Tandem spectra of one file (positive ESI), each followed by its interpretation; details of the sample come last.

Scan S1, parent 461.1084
MAJOR: 311.055 [C17H11O6+ (loss of C5H10O5)], 341.066 [C18H13O7+ (loss of C4H8O4)], 365.066 [C20H13O7+ (loss of C2H8O4)], 407.077 [C22H15O8+ (loss of 3 H2O)], 425.087 [C22H17O9+ (loss of 2 H2O)] | MODERATE: 351.087 [C20H15O6+ (loss of C2H6O5)], 395.077 [C21H15O8+ (loss of CH6O3)], 443.098 [C22H19O10+ (loss of H2O)] | MINOR: 337.072, 377.063, 379.081
What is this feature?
Likely formula C22H20O11 ([M+H]+, ion C22H21O11+). Confidence 0.94. RT = 6.0 min

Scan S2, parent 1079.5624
MAJOR: 163.060 [C6H11O5+], 295.242 [C22H31+], 313.253 [C22H33O+], 437.342 [C30H45O2+], 455.352 [C30H47O3+] | MODERATE: 85.029 [C4H5O2+], 91.040 [C3H7O3+], 97.029 [C5H5O2+], 115.039 [C5H7O3+], 127.039 [C6H7O3+], 141.091 [C8H13O2+], 145.050 [C6H9O4+], 187.148 [C14H19+], 241.071 [C11H13O6+], 295.102 [C11H19O9+], 323.273 [C24H35+], 351.268 [C25H35O+], 419.332 [C30H43O+], 473.363 [C30H49O4+] | MINOR: 95.086, 109.101, 121.101 [C9H13+], 133.050 [C5H9O4+], 145.101, 147.117, 159.103, 159.116, 161.132, 171.117, 173.133, 185.132, 199.147, 213.163, 259.081 [C11H15O7+], 341.284, 369.279
Identity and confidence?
Ion formula C52H87O23+; adduct and structure open. Confidence 1.00. RT = 5.5 min

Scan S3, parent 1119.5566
MAJOR: 85.029 [C4H5O2+], 97.029 [C5H5O2+], 115.039 [C5H7O3+], 175.060 [C7H11O5+], 381.278 [C26H37O2+], 435.326 [C30H43O2+], 453.336 [C30H45O3+], 471.347 [C30H47O4+] | MODERATE: 123.081 [C8H11O+], 127.039 [C6H7O3+], 145.050 [C6H9O4+], 157.050 [C7H9O4+], 163.060 [C6H11O5+], 179.107 [C11H15O2+], 241.070 [C11H13O6+], 295.102 [C11H19O9+], 363.268 [C26H35O+], 489.360 [C30H49O5+], 579.256, 579.757, 580.258, 585.379, 603.389, 765.441 [C41H65O13+], 837.427 [C43H65O16+], 909.482, 927.495 [C47H75O18+ (loss of C7H12O6)] | MINOR: 91.040 [C3H7O3+], 133.049, 197.117, 255.211 [C19H27+], 259.082, 273.222, 311.237, 313.252, 747.436 [C34H67O17+]
Annotation?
Ion formula C54H87O24+; adduct and structure open. Confidence 0.99. RT = 5.5 min

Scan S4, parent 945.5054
MAJOR: 115.039 [C5H7O3+], 179.107 [C11H15O2+], 381.279 [C26H37O2+], 435.326 [C30H43O2+], 453.336 [C30H45O3+], 471.347 [C30H47O4+] | MODERATE: 73.029 [C3H5O2+], 85.029 [C4H5O2+], 91.039 [C3H7O3+], 97.029 [C5H5O2+], 123.080 [C8H11O+], 127.039 [C6H7O3+], 133.049 [C5H9O4+], 137.096 [C9H13O+], 145.049 [C6H9O4+], 163.061 [C6H11O5+], 241.070, 255.210 [C19H27+], 311.238 [C22H31O+], 363.268 [C26H35O+], 365.284 [C26H37O+], 417.315 [C30H41O+], 489.356, 585.379 [C35H53O7+], 603.389 [C35H55O8+], 765.441 [C41H65O13+ (loss of C6H12O6)], 837.426, 927.494 [C47H75O18+ (loss of H2O)] | MINOR: 69.034 [C4H5O+], 151.111, 163.148, 293.225, 295.103 [C11H19O9+], 747.431 [C41H63O12+ (loss of C6H14O7)], 819.453, 909.471
Annotation?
Likely formula C47H76O19 ([M+H]+, ion C47H77O19+). Confidence 0.96. RT = 5.9 min

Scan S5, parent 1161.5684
MAJOR: 97.029 [C5H5O2+], 139.039 [C7H7O3+], 157.050 [C7H9O4+], 199.060 [C9H11O5+], 217.071 [C9H13O6+], 453.336 [C30H45O3+], 471.347 [C30H47O4+] | MODERATE: 85.029 [C4H5O2+], 179.107 [C11H15O2+], 381.279 [C26H37O2+], 435.326 [C30H43O2+] | MINOR: 115.039 [C5H7O3+], 123.081, 127.039, 145.049, 163.060, 255.211, 311.237, 363.268, 513.322, 585.382, 600.262, 600.767, 603.386, 837.428
Which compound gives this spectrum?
Ion formula C56H89O25+; adduct and structure open. Likely class: Prenol lipids. Confidence 0.99. RT = 5.9 min

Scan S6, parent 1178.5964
MAJOR: 85.029 [C4H5O2+], 97.029 [C5H5O2+], 115.039 [C5H7O3+], 157.050 [C7H9O4+], 217.071 [C9H13O6+], 381.279 [C26H37O2+], 435.327 [C30H43O2+], 453.337 [C30H45O3+], 471.347 [C30H47O4+] | MODERATE: 123.081 [C8H11O+], 127.039 [C6H7O3+], 139.039 [C7H7O3+], 145.050 [C6H9O4+], 163.060 [C6H11O5+], 179.107 [C11H15O2+], 199.060 [C9H11O5+], 255.211 [C19H27+], 273.221 [C19H29O+], 295.102 [C11H19O9+], 311.237 [C22H31O+], 363.269 [C26H35O+], 489.358 [C30H49O5+], 585.378, 603.391, 747.431 [C41H63O12+], 765.443 [C41H65O13+], 837.429 [C43H65O16+] | MINOR: 109.065, 137.096, 197.117 [C11H17O3+], 223.060 [C11H11O5+], 241.071, 259.080, 669.396, 675.366, 687.412
What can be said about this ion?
Likely formula C56H88O25 ([M+NH4]+, ion C56H92NO25+). Confidence 0.98. RT = 5.9 min

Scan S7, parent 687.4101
MAJOR: 97.029 [C5H5O2+], 139.039 [C7H7O3+], 157.050 [C7H9O4+], 199.060 [C9H11O5+], 217.071 [C9H13O6+], 381.279 [C26H37O2+] | MODERATE: 109.065 [C7H9O+], 159.117 [C12H15+], 179.107 [C11H15O2+], 255.211 [C19H27+], 273.221 [C19H29O+], 453.337 [C30H45O3+] | MINOR: 69.034, 123.081, 135.080, 165.091, 271.207, 363.267, 435.326 [C30H43O2+], 687.409 [C39H59O10+ precursor]
Which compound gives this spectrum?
Ion formula C39H59O10+; adduct and structure open. Likely class: Steroids and steroid derivatives. Confidence 0.95. RT = 6.0 min

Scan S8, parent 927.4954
MAJOR: 85.029 [C4H5O2+], 435.324, 453.337 [C30H45O3+], 471.347 [C30H47O4+] | MODERATE: 69.034 [C4H5O+], 73.029 [C3H5O2+], 97.029 [C5H5O2+], 115.039 [C5H7O3+], 127.039 [C6H7O3+], 145.049 [C6H9O4+], 163.060 [C6H11O5+], 231.139, 340.261, 426.931, 441.051 [C14H17O16+], 603.392 [C35H55O8+], 746.301, 765.443 [C41H65O13+ (loss of C6H10O5)]
Identity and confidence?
Ion formula C47H75O18+; adduct and structure open. Confidence 0.96. RT = 6.0 min.
Chance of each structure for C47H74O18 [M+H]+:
  8% CC1(C=O)CCC23COC4(CCC5C6(C)CCC(OC7OCC(OC8OC(CO)C(O)C(O)C8O)C(O)C7OC7OC(CO)C(O)C(O)C7O)C(C)(C)C6CCC5(C)C4(C)CC2=O)C3C1 (in silico)
  4% CC1(C)CC2C3=CCC4C5(C)CCC(OC6OC(COC7OCC(O)C(O)C7OC7OC(CO)C(O)C(O)C7O)C(O)C(O)C6O)C(C)(C)C5CCC4(C)C3(C)CC(O)C23CC1OC3=O
  88% other

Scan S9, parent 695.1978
MAJOR: 131.049 [C9H7O+], 325.071 [C18H13O6+], 379.081 [C21H15O7+], 391.082 [C22H15O7+], 409.092 [C22H17O8+], 427.103 [C22H19O9+] | MODERATE: 337.073, 349.072 [C20H13O6+], 355.082 [C19H15O7+], 539.133, 557.146 [C31H25O10+ (loss of C4H10O5)], 611.156 [C34H27O11+ (loss of CH8O4)], 641.165 [C35H29O12+ (loss of 3 H2O)] | MINOR: 62.932, 103.055 [C8H7+], 169.045, 217.887, 295.060, 325.104, 361.069, 403.085, 629.163
Identity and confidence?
Likely formula C35H34O15 ([M+H]+, ion C35H35O15+). Confidence 0.93. RT = 5.8 min

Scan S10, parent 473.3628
MAJOR: 295.242 [C22H31+ (loss of C8H18O4)], 313.253 [C22H33O+ (loss of C8H16O3)], 473.361 [C30H49O4+ precursor] | MODERATE: 95.086 [C7H11+], 121.101 [C9H13+], 147.117 [C11H15+], 173.132 [C13H17+], 187.148 [C14H19+], 383.289, 437.341 [C30H45O2+ (loss of 2 H2O)], 455.352 [C30H47O3+ (loss of H2O)] | MINOR: 107.086, 109.101, 123.117, 133.101, 135.117, 145.102, 149.133, 159.117, 161.132, 171.117, 185.133 [C14H17+], 199.148, 201.164, 205.160, 213.163, 225.165
Which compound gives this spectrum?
Ion formula C30H49O4+; adduct and structure open. Confidence 1.00. RT = 5.7 min

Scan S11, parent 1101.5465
MAJOR: 85.029 [C4H5O2+], 97.029 [C5H5O2+], 109.065 [C7H9O+], 115.039 [C5H7O3+], 127.039 [C6H7O3+], 145.050 [C6H9O4+], 163.060 [C6H11O5+], 175.060 [C7H11O5+], 179.107 [C11H15O2+], 197.117 [C11H17O3+], 255.211 [C19H27+], 273.221 [C19H29O+], 363.268 [C26H35O+], 381.279 [C26H37O2+], 435.326 [C30H43O2+], 453.336 [C30H45O3+], 471.347 [C30H47O4+], 1101.545 [C52H86NaO23+ precursor] | MODERATE: 83.050 [C5H7O+], 91.039 [C3H7O3+], 95.086 [C7H11+], 123.081 [C8H11O+], 133.050 [C5H9O4+], 137.096 [C9H13O+], 157.050 [C7H9O4+], 159.117 [C12H15+], 165.092 [C10H13O2+], 175.112 [C12H15O+], 177.127 [C12H17O+], 223.060 [C11H11O5+], 241.071 [C11H13O6+], 259.082 [C11H15O7+], 271.205 [C19H27O+], 295.102 [C11H19O9+], 627.388, 837.427
Annotation?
Ion formula C52H86NaO23+; adduct and structure open. Another ion of the same compound would help confirm this. Confidence 0.98. RT = 5.5 min

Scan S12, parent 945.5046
MAJOR: 179.107 [C11H15O2+], 381.279 [C26H37O2+], 435.326 [C30H43O2+], 453.336 [C30H45O3+], 471.347 [C30H47O4+] | MODERATE: 73.029 [C3H5O2+], 85.029 [C4H5O2+], 91.040 [C3H7O3+], 97.029 [C5H5O2+], 115.039 [C5H7O3+], 123.081 [C8H11O+], 127.039 [C6H7O3+], 137.096 [C9H13O+], 145.049 [C6H9O4+], 151.112 [C10H15O+], 163.060 [C6H11O5+], 241.071 [C11H13O6+], 255.211 [C19H27+], 295.102 [C11H19O9+], 363.267, 585.380 [C35H53O7+], 603.392, 765.437, 837.424, 927.497 [C47H75O18+ (loss of H2O)] | MINOR: 69.034, 133.050 [C5H9O4+], 143.107, 259.081, 273.221, 293.226, 311.236 [C22H31O+], 417.317 [C30H41O+], 489.358 [C30H49O5+], 513.322, 747.427
What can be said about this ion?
Likely formula C47H76O19 ([M+H]+, ion C47H77O19+). Confidence 0.96. RT = 5.5 min

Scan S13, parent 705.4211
MAJOR: 97.029 [C5H5O2+], 139.039 [C7H7O3+], 157.050 [C7H9O4+], 199.060 [C9H11O5+], 217.071 [C9H13O6+] | MODERATE: 453.337 [C30H45O3+], 471.346 [C30H47O4+] | MINOR: 69.034, 82.922, 381.279 [C26H37O2+]
Annotation?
Likely formula C39H60O11 ([M+H]+, ion C39H61O11+). Confidence 0.94. RT = 6.0 min.
Chance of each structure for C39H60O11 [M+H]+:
  29% CC(=O)OC1COC(OC2CCC34CC35CCC3(C)C6C(C)CC7OC6(OC7C(C)(C)O)C(O)C3(C)C5CCC4C2(C)C)C(OC(C)=O)C1O
  71% other

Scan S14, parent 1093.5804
MAJOR: 125.096 [C8H13O+], 143.107 [C8H15O2+], 145.050 [C6H9O4+], 163.060 [C6H11O5+], 421.347 [C30H45O+], 439.358 [C30H47O2+] | MODERATE: 85.029 [C4H5O2+], 91.039 [C3H7O3+], 97.029 [C5H5O2+], 107.086 [C8H11+], 109.102 [C8H13+], 115.039 [C5H7O3+], 127.039 [C6H7O3+], 127.112 [C8H15O+], 187.148 [C14H19+], 201.164 [C15H21+], 203.180 [C15H23+], 295.103 [C11H19O9+], 335.274 [C25H35+], 403.336 [C30H43+], 457.367 [C30H49O3+], 475.380 [C30H51O4+] | MINOR: 95.086, 97.102 [C7H13+], 133.101, 141.127, 173.133, 175.148 [C13H19+], 185.133 [C14H17+], 227.178, 241.073, 245.191 [C17H25O+], 325.111, 353.283, 439.301, 439.419
What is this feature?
Ion formula C53H89O23+; adduct and structure open. Confidence 0.98. RT = 5.8 min

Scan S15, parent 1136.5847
MAJOR: 85.029 [C4H5O2+], 97.029 [C5H5O2+], 115.039 [C5H7O3+], 127.039 [C6H7O3+], 157.050 [C7H9O4+], 175.060 [C7H11O5+], 381.279 [C26H37O2+], 435.326 [C30H43O2+], 453.336 [C30H45O3+], 471.347 [C30H47O4+] | MODERATE: 109.065 [C7H9O+], 145.050 [C6H9O4+], 163.060 [C6H11O5+], 179.106 [C11H15O2+], 241.070 [C11H13O6+], 273.221 [C19H29O+], 295.103 [C11H19O9+], 363.268 [C26H35O+], 489.359 [C30H49O5+], 603.389, 747.431 [C41H63O12+], 765.442 [C41H65O13+], 837.424 | MINOR: 91.039 [C3H7O3+], 123.080 [C8H11O+], 133.049 [C5H9O4+], 197.117 [C11H17O3+], 223.060, 255.211 [C19H27+], 259.082 [C11H15O7+], 311.236, 417.315, 585.378, 645.400, 675.370, 909.485
Which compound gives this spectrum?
Likely formula C54H86O24 ([M+NH4]+, ion C54H90NO24+). Confidence 0.99. RT = 5.5 min

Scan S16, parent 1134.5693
MAJOR: 97.029 [C5H5O2+], 115.039 [C5H7O3+], 175.060 [C7H11O5+], 451.321 [C30H43O3+], 469.332 [C30H45O4+] | MODERATE: 85.029 [C4H5O2+], 91.039 [C3H7O3+], 127.039 [C6H7O3+], 145.050 [C6H9O4+], 157.050 [C7H9O4+], 163.060 [C6H11O5+], 241.071 [C11H13O6+], 259.081 [C11H15O7+], 295.102 [C11H19O9+], 601.374 | MINOR: 133.050 [C5H9O4+], 211.060, 223.060, 365.249
Best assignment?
Likely formula C54H84O24 ([M+NH4]+, ion C54H88NO24+). Likely class: Prenol lipids. Confidence 0.95. RT = 5.7 min

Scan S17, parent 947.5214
MAJOR: 295.242 [C22H31+], 313.253 [C22H33O+], 437.342 [C30H45O2+], 455.352 [C30H47O3+] | MODERATE: 73.029 [C3H5O2+], 85.029 [C4H5O2+], 91.040 [C3H7O3+], 95.086 [C7H11+], 97.029 [C5H5O2+], 115.039 [C5H7O3+], 121.101 [C9H13+], 127.039 [C6H7O3+], 145.050 [C6H9O4+], 147.117 [C11H15+], 163.060 [C6H11O5+], 173.132 [C13H17+], 185.133 [C14H17+], 187.148 [C14H19+], 351.269 [C25H35O+], 419.332 [C30H43O+], 473.362 [C30H49O4+] | MINOR: 109.101 [C8H13+], 133.050, 135.117, 141.091 [C8H13O2+], 145.101, 149.132, 159.117 [C12H15+], 161.132, 175.148, 189.164, 199.148, 239.179, 241.071, 295.104, 323.274 [C24H35+]
Identity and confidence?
Ion formula C47H79O19+; adduct and structure open. Confidence 0.98. RT = 5.7 min

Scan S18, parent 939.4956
MAJOR: 85.029 [C4H5O2+], 97.029 [C5H5O2+], 157.050 [C7H9O4+], 175.060 [C7H11O5+], 675.372 [C37H55O11+] | MODERATE: 73.029 [C3H5O2+], 82.907, 109.065 [C7H9O+], 115.039 [C5H7O3+], 127.039 [C6H7O3+], 174.144, 179.106 [C11H15O2+], 255.211 [C19H27+], 273.221 [C19H29O+], 377.328, 381.281, 435.325 [C30H43O2+], 453.339, 528.141, 538.884, 641.200, 649.703, 840.842, 863.785 | MINOR: 71.887
Which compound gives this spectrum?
Ion formula C48H75O18+; adduct and structure open. Confidence 0.95. RT = 5.8 min

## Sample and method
Species: Ratibida pinnata
Acquired on: Orbitrap Fusion
Material: leaf
Setting: botanical garden, adult live plants
Dataset: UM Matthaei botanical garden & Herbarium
